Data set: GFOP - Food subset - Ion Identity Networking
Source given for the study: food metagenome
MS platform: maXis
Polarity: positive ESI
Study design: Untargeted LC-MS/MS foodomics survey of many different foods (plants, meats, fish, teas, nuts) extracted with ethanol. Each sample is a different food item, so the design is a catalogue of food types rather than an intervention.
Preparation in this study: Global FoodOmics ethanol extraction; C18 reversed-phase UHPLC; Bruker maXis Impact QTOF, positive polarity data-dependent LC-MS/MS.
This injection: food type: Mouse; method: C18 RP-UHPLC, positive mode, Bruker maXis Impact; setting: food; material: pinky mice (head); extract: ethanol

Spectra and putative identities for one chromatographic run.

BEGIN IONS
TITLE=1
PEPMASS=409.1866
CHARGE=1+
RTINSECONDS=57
132.0750 4
146.0613 17
159.0916 6 C10H11N2+
188.0701 100 C11H10NO2+
189.0733 9
205.0966 19 C11H13N2O2+
206.0950 6
END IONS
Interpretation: The ion is C22H25N4O4+. (p = 0.99).
Ranked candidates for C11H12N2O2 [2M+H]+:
0.30 Tryptophan, NC(Cc1c[nH]c2ccccc12)C(=O)O
0.70 not listed

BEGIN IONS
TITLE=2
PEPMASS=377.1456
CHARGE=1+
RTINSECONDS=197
172.0845 17
198.0679 5
216.0768 11 C11H10N3O2+
243.0870 100
244.0874 11
359.1376 5
377.1447 22 precursor
END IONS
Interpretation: [M+H]+ of C17H20N4O6: Riboflavin, Cc1cc2nc3c(=O)[nH]c(=O)nc-3n(CC(O)C(O)C(O)CO)c2cc1C. (p = 0.95).
Ranked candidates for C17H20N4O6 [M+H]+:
0.95 Riboflavin, Cc1cc2nc3c(=O)[nH]c(=O)nc-3n(CC(O)C(O)C(O)CO)c2cc1C
0.05 not listed

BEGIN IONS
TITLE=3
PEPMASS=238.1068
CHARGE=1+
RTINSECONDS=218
91.0557 4
103.0534 13 C8H7+
120.0800 100 C8H10N+ phenylalanine immonium
121.0828 12
END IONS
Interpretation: [M+H]+ of C12H15NO4: N-lactoyl-phenylalanine, CC(O)C(=O)NC(Cc1ccccc1)C(=O)O. (p = 0.93).
Ranked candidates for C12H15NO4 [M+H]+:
0.93 N-lactoyl-phenylalanine, CC(O)C(=O)NC(Cc1ccccc1)C(=O)O
0.07 not listed

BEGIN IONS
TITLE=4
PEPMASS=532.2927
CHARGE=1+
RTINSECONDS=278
126.0215 36 C2H8NO3S+
197.1316 10 C15H17+
199.1475 12 C15H19+
213.1639 15 C16H21+
215.1415 8
224.0613 12
227.1790 9 C17H23+
241.1982 7 C15H29S+
253.1942 22 C19H25+
283.2388 6
307.2411 24 C23H31+
325.2511 8 C23H33O+
335.2389 19 C21H35OS+
350.1406 13
460.2526 20 C26H38NO4S+ loss of H8O4
478.2620 100 C26H40NO5S+ loss of 3 H2O
479.2657 31
480.2700 10
END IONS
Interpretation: Likely formula C26H45NO8S ([M+H]+, ion C26H46NO8S+). (p = 0.93).
Ranked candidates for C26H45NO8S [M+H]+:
0.45 CC(CC(O)C(=O)NCCS(=O)(=O)O)C1CCC2C3C(O)CC4CC(O)CCC4(C)C3CC(O)C12C
0.07 CC(CC(O)C(=O)NCCS(=O)(=O)O)C1CC(O)C2C3C(O)CC4CC(O)CCC4(C)C3CCC12C
0.48 not listed

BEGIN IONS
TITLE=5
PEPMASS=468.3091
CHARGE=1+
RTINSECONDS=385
86.0966 4 C5H12N+
104.1072 20 C5H14NO+
124.9993 7 C2H6O4P+
184.0731 100
185.0773 6
258.1089 3
285.2426 6 C17H33O3+
450.2975 4 C22H45NO6P+ loss of H2O
468.3092 16 precursor
END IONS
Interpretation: lysophosphatidylcholine; LPC 14:0; C22H46NO7P; [M+H]+.

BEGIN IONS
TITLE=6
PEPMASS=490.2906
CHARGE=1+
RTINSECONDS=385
86.0969 7 C5H12N+
104.1065 45 C5H14NO+
124.9999 5
146.9821 15 C2H5NaO4P+
184.0744 26
211.2048 3
285.2430 22 C17H33O3+
286.2487 7
431.1617 5
431.2176 100 C19H37NaO7P+ loss of C3H9N
432.2231 23
433.2175 4
490.2863 12 precursor
END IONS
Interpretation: C22H46NO7P, seen as [M+Na]+: LPC 14:0.

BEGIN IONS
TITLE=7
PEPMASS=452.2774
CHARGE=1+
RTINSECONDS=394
97.1000 2
104.1070 3
121.1000 3
123.1145 2
135.1193 4
149.1320 3
155.0084 4
184.0719 3
237.2241 2
280.2634 14 C18H34NO+
281.2688 3
311.2584 100 C19H35O3+
312.2623 26
313.2670 5
END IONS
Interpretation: [M+H]+ of LPE 16:1, C21H42NO7P (rule-based lipid annotation).

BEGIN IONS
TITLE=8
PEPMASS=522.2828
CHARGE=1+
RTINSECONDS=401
88.0392 6 C3H6NO2+
98.9850 10 H4O4P+
106.0495 4
109.1006 4
155.0112 12
161.1310 3
173.0202 11 C3H10O6P+
184.0735 6
245.2271 4
260.0488 3
263.2365 9 C18H31O+
337.2744 100 C21H37O3+
338.2783 28
339.2838 6
350.2694 10 C21H36NO3+
351.2756 5
385.2733 5
481.2338 4
END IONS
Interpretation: The ion is C24H45NO9P+. Likely class: Glycerophospholipids. (p = 1.00)

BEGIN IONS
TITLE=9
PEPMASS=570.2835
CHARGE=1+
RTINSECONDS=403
88.0395 17
98.9839 20 H4O4P+
106.0493 10 C3H8NO3+
107.0849 10 C8H11+
119.0858 11 C9H11+
131.0846 14 C10H11+
133.1002 13 C10H13+
145.1002 14 C11H13+
147.1167 8 C11H15+
155.0093 15 C3H8O5P+
159.1172 9 C12H15+
171.1161 11 C13H15+
173.0202 37 C3H10O6P+
173.1315 8 C13H17+
311.2377 10 C22H31O+
385.2738 100 C25H37O3+
386.2774 28
398.2689 10 C25H36NO3+
END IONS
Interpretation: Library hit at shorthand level: LPS 22:6 | C28H44NO9P | [M+H]+. The chain is known only by its carbons and double bonds.

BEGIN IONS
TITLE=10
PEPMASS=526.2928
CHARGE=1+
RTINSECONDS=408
91.0542 8 C7H7+
93.0701 6 C7H9+
98.9839 8 H4O4P+
105.0697 11 C8H9+
107.0844 6
117.0699 8 C9H9+
119.0847 10 C9H11+
121.0996 7
131.0852 14 C10H11+
133.1008 11 C10H13+
145.1011 11 C11H13+
159.1159 6 C12H15+
354.2798 25 C24H36NO+
355.2811 7
385.2735 100 C25H37O3+
386.2767 30
481.2320 32
482.2355 10
END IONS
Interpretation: Fragments are those of a lysophosphatidylethanolamine. Mass fits LPE 22:6, C27H44NO7P, as [M+H]+.

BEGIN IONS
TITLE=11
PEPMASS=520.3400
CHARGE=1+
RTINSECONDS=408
86.0969 3
104.1071 18 C5H14NO+
124.9992 5 C2H6O4P+
184.0727 100
185.0770 7
258.1094 3
337.2744 3
481.2313 3
502.3275 5 C26H49NO6P+ loss of H2O
520.3392 25 precursor
END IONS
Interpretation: Level 3: LPC 18:2 | C26H50NO7P | [M+H]+.

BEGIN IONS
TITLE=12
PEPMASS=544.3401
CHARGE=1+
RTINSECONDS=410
86.0970 3
104.1069 21 C5H14NO+
124.9992 6 C2H6O4P+
184.0729 100
185.0760 6
258.1100 3
526.3303 4 C28H49NO6P+ loss of H2O
544.3400 25 precursor
END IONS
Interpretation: Lipid: LPC 20:4 (C28H50NO7P, [M+H]+). The chain is known only by its carbons and double bonds.

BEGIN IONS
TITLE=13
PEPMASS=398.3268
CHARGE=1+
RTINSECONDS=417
85.0289 58 C4H5O2+
121.1038 6
144.1009 18 C7H14NO2+
237.2166 4
269.1620 4
296.2926 4
333.2877 5
339.2538 14 C20H35O4+ loss of C3H9N
340.2540 7
351.3016 8
352.3005 7
396.3297 6
398.3267 100 precursor
END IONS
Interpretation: Level 3: CAR 16:1 | C23H43NO4 | [M+H]+. The chain is known only by its carbons and double bonds.

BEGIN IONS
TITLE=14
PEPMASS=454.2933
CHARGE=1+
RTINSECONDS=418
155.0107 5 C3H8O5P+
216.0637 2
239.2372 3
282.2789 17 C18H36NO+
283.2830 4
313.2740 100 C19H37O3+
314.2767 20
315.2796 3
END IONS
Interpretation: Level 3: LPE 16:0 | C21H44NO7P | [M+H]+.

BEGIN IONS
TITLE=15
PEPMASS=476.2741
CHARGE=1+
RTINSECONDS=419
120.9654 7
145.9964 3
154.9405 2
195.0055 8
308.9415 3
313.2736 39 C19H37O3+
314.2755 8
326.9560 3
353.2637 4
415.2239 12
416.2302 3
433.2330 100 C19H39NaO7P+ loss of C2H5N
434.2354 23
435.2368 5
449.1976 3
467.2115 3
476.2766 7 precursor
END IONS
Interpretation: LPE 16:0, C21H44NO7P, [M+Na]+ (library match).

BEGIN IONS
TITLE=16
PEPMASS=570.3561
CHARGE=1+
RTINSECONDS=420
88.0403 8
98.9839 8 H4O4P+
104.1070 21 C5H14NO+
124.9997 5 C2H6O4P+
131.0844 8 C10H11+
133.0996 5
145.1002 4 C11H13+
155.0103 9 C3H8O5P+
159.1159 4 C12H15+
173.0208 17 C3H10O6P+
184.0731 100
185.0766 8
313.2536 7 C22H33O+
387.2896 58 C25H39O3+
388.2930 10
400.2872 7
552.3468 6
570.3550 27 precursor
END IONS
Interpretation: LPC 22:5, C30H52NO7P, [M+H]+; lysophosphatidylcholine by its class-specific fragments.

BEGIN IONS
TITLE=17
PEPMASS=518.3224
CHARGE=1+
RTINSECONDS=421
86.0972 4 C5H12N+
104.1070 30 C5H14NO+
105.1099 2
146.9814 17 C2H5NaO4P+
184.0731 3
313.2743 20 C19H37O3+
314.2776 5
415.2233 3
459.2489 100 C21H41NaO7P+ loss of C3H9N
460.2519 24
461.2557 4
478.3301 6
479.3328 2
515.8145 2
518.3228 14
END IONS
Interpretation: C24H50NO7P, [M+Na]+: LPC 16:0 or an isomer (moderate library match).

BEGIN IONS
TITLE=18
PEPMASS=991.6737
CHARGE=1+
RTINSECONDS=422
104.1070 6 C5H14NO+
184.0732 12
478.3301 4
496.3405 100
497.3435 26
498.3459 4
991.6727 18 precursor
END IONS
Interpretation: The ion is C48H101N2O14P2+. (p = 0.98)

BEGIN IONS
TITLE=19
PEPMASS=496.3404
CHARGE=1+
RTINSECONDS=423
86.0969 4 C5H12N+
104.1068 21 C5H14NO+
124.9994 7 C2H6O4P+
184.0729 100
185.0764 6
258.1100 3
313.2740 5 C19H37O3+
478.3301 4 C24H49NO6P+ loss of H2O
496.3404 17 precursor
END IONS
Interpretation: lysophosphatidylcholine; LPC 16:0; C24H50NO7P; [M+H]+.

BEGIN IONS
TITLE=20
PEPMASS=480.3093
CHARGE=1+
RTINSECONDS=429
95.0852 2
98.9849 2
109.1008 2
121.1003 3
135.1170 3
155.0099 4
173.0204 2
265.2528 4
308.2939 19 C20H38NO+
309.2979 4
339.2893 100 C21H39O3+
340.2920 27
341.2960 3
END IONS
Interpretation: Lipid: LPE 18:1 (C23H46NO7P, [M+H]+).

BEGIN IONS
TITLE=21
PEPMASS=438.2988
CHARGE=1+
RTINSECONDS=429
155.0098 7 C3H8O5P+
266.2838 100 C18H36N+
267.2876 23
284.2946 20 C18H38NO+
285.2986 4
364.2613 7 C18H39NO4P+ loss of C3H6O2
420.2872 5 C21H43NO5P+ loss of H2O
438.2979 10 precursor
END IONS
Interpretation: C21H44NO6P, seen as [M+H]+: LPE O-16:1.

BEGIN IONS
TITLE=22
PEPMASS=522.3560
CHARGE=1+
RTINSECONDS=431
86.0967 3
104.1070 21 C5H14NO+
124.9995 6 C2H6O4P+
184.0729 100
185.0760 6
258.1095 4
339.2898 4 C21H39O3+
504.3452 5 C26H51NO6P+ loss of H2O
522.3558 24 precursor
END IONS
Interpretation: lysophosphatidylcholine; LPC 18:1; C26H52NO7P; [M+H]+. Double-bond position and branching are not determined.

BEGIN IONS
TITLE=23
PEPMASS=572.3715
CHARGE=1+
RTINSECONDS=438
86.0965 3
104.1068 18 C5H14NO+
124.9993 4 C2H6O4P+
184.0728 100
185.0755 5
258.1097 4
554.3614 5 C30H53NO6P+ loss of H2O
572.3730 28 precursor
END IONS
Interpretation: [M+H]+ of LPC 22:4, C30H54NO7P (rule-based lipid annotation).

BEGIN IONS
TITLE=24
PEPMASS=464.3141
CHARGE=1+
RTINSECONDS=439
98.9843 3
155.0099 7 C3H8O5P+
292.2999 100 C20H38N+
293.3031 22
310.3108 26 C20H40NO+
311.3133 6
390.2767 9 C20H41NO4P+ loss of C3H6O2
446.3038 6 C23H45NO5P+ loss of H2O
464.3142 13 precursor
END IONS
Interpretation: Likely formula C23H46NO6P ([M+H]+, ion C23H47NO6P+). (p = 0.99).
Ranked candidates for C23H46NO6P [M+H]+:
0.14 CCCCCC=CCC=CCCCCCCCCNCCOP(=O)(O)OCC(O)CO (in silico)
0.86 not listed

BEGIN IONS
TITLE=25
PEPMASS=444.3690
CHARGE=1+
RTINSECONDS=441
85.0287 34 C4H5O2+
144.1052 9
145.0484 18 C6H9O4+
367.2835 5 C22H39O4+ loss of C3H11NO
444.3662 100 precursor
END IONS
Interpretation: The ion is C25H50NO5+. Likely class: Fatty Acyls. (p = 0.99)

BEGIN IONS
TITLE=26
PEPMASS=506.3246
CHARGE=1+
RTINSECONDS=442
86.0961 15 C5H12N+
87.1016 3
104.1068 54 C5H14NO+
125.0005 19 C2H6O4P+
181.0253 4 C5H10O5P+
184.0730 100
185.0821 5
240.0993 8 C8H19NO5P+
365.3037 13 C23H41O3+
366.3009 5 C22H40NO3+
END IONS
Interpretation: The ion is C25H49NO7P+. (p = 0.99)

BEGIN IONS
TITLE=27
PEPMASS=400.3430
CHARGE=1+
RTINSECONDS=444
85.0287 82 C4H5O2+
86.0315 5
144.1015 15 C7H14NO2+
239.2359 6 C16H31O+
257.2456 2
341.2691 22 C20H37O4+ loss of C3H9N
342.2735 5
400.3429 100 precursor
END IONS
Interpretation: The ion is C23H46NO4+. Likely class: Fatty Acyls. (p = 1.00)

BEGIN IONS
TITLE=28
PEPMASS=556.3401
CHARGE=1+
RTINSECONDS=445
81.0709 4
91.0547 5 C7H7+
93.0706 8 C7H9+
95.0863 6 C7H11+
105.0698 4 C8H9+
107.0866 6
119.0857 7 C9H11+
121.1000 6 C9H13+
131.0842 11
133.1010 6 C10H13+
135.1172 5 C10H15+
145.1003 7 C11H13+
147.1170 6 C11H15+
173.1308 4
384.3299 5
415.3208 100 C27H43O3+
416.3241 37
417.3284 7
END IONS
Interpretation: [M+H]+ of LPE 24:5, C29H50NO7P (rule-based lipid annotation). The chain is known only by its carbons and double bonds.

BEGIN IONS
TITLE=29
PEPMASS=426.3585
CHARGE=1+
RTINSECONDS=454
85.0287 63 C4H5O2+
86.0319 3
95.0853 2
97.1021 2
109.1015 2
121.0986 2
135.1160 3 C10H15+
144.1021 16 C7H14NO2+
149.1336 2
247.2428 3 C18H31+
265.2502 3
269.1750 2
283.1886 2
297.2070 2
311.2195 2
367.2858 11
368.2863 3
426.3579 100 precursor
END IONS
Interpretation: Level 3: CAR 18:1 | C25H47NO4 | [M+H]+.
